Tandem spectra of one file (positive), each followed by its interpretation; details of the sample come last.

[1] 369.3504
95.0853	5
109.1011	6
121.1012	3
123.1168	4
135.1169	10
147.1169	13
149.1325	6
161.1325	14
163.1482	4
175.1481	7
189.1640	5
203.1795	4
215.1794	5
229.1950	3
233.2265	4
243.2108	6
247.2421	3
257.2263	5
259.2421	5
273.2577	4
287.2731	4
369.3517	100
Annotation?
The ion is C27H45+. Likely class: Steroids and steroid derivatives. It comes off at 29.9 min.
Assigned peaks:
- 369.3517 precursor
- 287.2731 C21H35+ loss of C6H10
- 273.2577 C20H33+ loss of C7H12
- 259.2421 C19H31+ loss of C8H14
- 257.2263 C19H29+ loss of C8H16
- 247.2421 C18H31+ loss of C9H14
- 243.2108 C18H27+ loss of C9H18
- 233.2265 C17H29+ loss of C10H16
- 229.1950 C17H25+ loss of C10H20
- 215.1794 C16H23+ loss of C11H22
- 203.1795 C15H23+ loss of C12H22
- 189.1640 C14H21+ loss of C13H24
- 175.1481 C13H19+ loss of C14H26
- 163.1482 C12H19+
- 161.1325 C12H17+
- 149.1325 C11H17+
- 147.1169 C11H15+
- 135.1169 C10H15+
- 123.1168 C9H15+
- 121.1012 C9H13+
- 109.1011 C8H13+
- 95.0853 C7H11+

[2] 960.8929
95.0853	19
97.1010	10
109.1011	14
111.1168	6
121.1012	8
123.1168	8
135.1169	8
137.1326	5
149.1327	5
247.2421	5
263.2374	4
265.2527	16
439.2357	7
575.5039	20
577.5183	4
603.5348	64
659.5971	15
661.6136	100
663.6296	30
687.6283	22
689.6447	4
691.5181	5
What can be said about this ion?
Lipid: TG 58:2 (C61H114O6, [M+NH4]+). It comes off at 30.0 min.
Assigned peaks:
- 689.6447 C45H85O4+
- 687.6283 C45H83O4+
- 663.6296 C43H83O4+
- 661.6136 C43H81O4+
- 659.5971 C43H79O4+
- 603.5348 C39H71O4+
- 577.5183 C37H69O4+
- 575.5039 C37H67O4+
- 265.2527 C18H33O+
- 263.2374 C18H31O+
- 247.2421 C18H31+
- 149.1327 C11H17+
- 137.1326 C10H17+
- 135.1169 C10H15+
- 123.1168 C9H15+
- 121.1012 C9H13+
- 111.1168 C8H15+
- 109.1011 C8H13+
- 97.1010 C7H13+
- 95.0853 C7H11+

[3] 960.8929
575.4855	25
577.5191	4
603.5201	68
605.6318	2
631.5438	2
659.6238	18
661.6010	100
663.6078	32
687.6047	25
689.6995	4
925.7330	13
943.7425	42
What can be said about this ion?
The ion is C61H118NO6+. It comes off at 30.0 min.
Assigned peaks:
- 661.6010 C42H79NO4+•
- 603.5201 C38H69NO4+•
- 577.5191 C37H69O4+

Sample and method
Acquired on: LTQ Velos ETD
Run type: pooled QC
Method: LC-MS/MS lipidomics, positive mode
Dataset: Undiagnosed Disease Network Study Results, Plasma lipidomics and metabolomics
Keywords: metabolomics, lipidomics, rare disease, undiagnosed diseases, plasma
